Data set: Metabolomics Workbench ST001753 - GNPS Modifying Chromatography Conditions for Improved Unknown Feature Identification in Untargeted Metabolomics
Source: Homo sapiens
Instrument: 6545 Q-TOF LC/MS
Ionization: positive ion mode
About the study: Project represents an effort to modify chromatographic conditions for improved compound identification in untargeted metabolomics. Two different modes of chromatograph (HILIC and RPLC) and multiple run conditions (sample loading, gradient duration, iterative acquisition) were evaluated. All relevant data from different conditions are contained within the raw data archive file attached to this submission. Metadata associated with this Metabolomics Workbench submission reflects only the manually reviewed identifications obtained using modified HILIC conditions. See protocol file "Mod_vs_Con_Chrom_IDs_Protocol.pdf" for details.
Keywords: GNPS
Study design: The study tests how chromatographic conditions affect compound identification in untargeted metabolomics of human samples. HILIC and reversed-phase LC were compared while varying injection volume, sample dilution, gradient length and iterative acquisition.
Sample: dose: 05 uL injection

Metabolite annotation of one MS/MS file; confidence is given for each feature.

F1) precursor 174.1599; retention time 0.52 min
129.102	100	C6H13N2O+ loss of C2H7N
58.066	20	C3H8N+
100.958	19
86.096	18	C5H12N+ loss of C3H8N2O
132.896	8
57.070	8	C4H9+
174.157	7
98.981	7
101.036	6
129.901	4
71.952	3
Result: Ion formula C8H20N3O+; adduct and structure open.
Candidates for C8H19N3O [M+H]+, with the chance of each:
1-[3-(dimethylamino)propyl]-3-ethylurea, CCNC(=O)NCCCN(C)C: 0.19
not listed: 0.81

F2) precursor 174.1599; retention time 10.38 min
129.102	100	C6H13N2O+ loss of C2H7N
58.066	28	C3H8N+
86.097	13	C5H12N+ loss of C3H8N2O
80.975	9
41.038	8	C3H5+
114.997	7
84.083	7
84.960	6
103.122	5	C5H15N2+ loss of C3H5NO
96.938	5
44.992	5
96.959	5
98.984	5
146.095	4
129.950	3
Result: Ion formula C8H20N3O+; adduct and structure open.
Candidates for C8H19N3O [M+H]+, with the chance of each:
1-[3-(dimethylamino)propyl]-3-ethylurea, CCNC(=O)NCCCN(C)C: 0.19
not listed: 0.81

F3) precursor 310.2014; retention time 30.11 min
85.029	100	C4H5O2+
81.070	16	C6H9+
310.203	15	C17H28NO4+ (precursor)
60.082	9
93.071	9
121.102	7	C9H13+
79.055	6	C6H7+
157.048	4
144.102	4
251.125	3
111.043	3
250.101	3
131.086	2
170.054	2
245.832	2
83.084	2
Result: Ion formula C17H28NO4+; adduct and structure open. Likely class: Fatty Acyls.

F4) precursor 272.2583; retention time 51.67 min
254.248	100	C16H32NO+ loss of H2O
100.076	30	C5H10NO+
164.874	28
272.257	27	C16H34NO2+ (precursor)
86.060	16	C4H8NO+
104.070	11	C4H10NO2+
118.087	10	C5H12NO2+
58.065	7	C3H8N+
168.865	5
43.054	5	C3H7+
127.057	4
70.065	4
255.252	4
120.883	3
83.083	2
194.878	2
72.081	2
208.928	2
180.867	2
60.931	2
60.081	2
Result: Ion formula C16H34NO2+; adduct and structure open.

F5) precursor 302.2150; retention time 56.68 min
165.163	100	C12H21+
95.086	64	C7H11+
81.070	63	C6H9+
109.101	56	C8H13+
189.163	34	C14H21+
67.054	33	C5H7+
123.116	30	C9H15+
69.071	28	C5H9+
137.095	25	C9H13O+
107.085	22	C8H11+
83.086	19	C6H11+
119.086	17	C9H11+
163.148	15	C12H19+
97.101	15	C7H13+
147.116	14
133.101	14	C10H13+
55.054	10	C4H7+
57.070	9	C4H9+
123.081	8	C8H11O+
91.054	8	C7H7+
109.064	7	C7H9O+
207.173	7
Result: Tentative composition C16H32NO2S+.

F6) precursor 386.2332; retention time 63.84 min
323.200	100	C22H27O2+ loss of CH5NO2
173.132	47	C13H17+
117.070	26	C9H9+
324.204	11
131.086	9	C10H11+
277.195	5	C21H25+
174.137	5
163.075	4
189.092	2
81.070	2
Result: Ion formula C23H32NO4+; adduct and structure open. Likely class: Prenol lipids.

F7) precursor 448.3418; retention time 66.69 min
448.342	100	C27H46NO4+ (precursor)
85.029	37	C4H5O2+
60.082	32	C3H10N+
81.070	13	C6H9+
95.085	9	C7H11+
144.100	6
67.054	5	C5H7+
107.084	5
269.225	5	C20H29+
177.163	4	C13H21+
157.050	4	C7H9O4+
291.161	4
135.117	4	C10H15+
147.118	3	C11H15+
123.115	3
55.054	3	C4H7+
79.054	3	C6H7+
149.134	3
264.098	3
245.226	3	C18H29+
131.084	3
43.018	2	C2H3O+
Result: Ion formula C27H46NO4+; adduct and structure open. Likely class: Fatty Acyls.

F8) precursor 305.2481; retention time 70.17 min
93.070	100	C7H9+
79.054	84	C6H7+
121.100	78	C9H13+
57.070	70	C4H9+
107.086	60	C8H11+
95.085	54	C7H11+
265.143	44
81.070	39	C6H9+
164.872	38
135.117	38	C10H15+
133.100	35	C10H13+
91.055	35	C7H7+
157.099	33
109.101	27	C8H13+
207.136	27
177.162	27
168.862	23
119.082	22
150.135	20
254.867	20
105.070	19	C8H9+
43.018	19	C2H3O+
Result: Ion formula C20H33O2+; adduct and structure open.
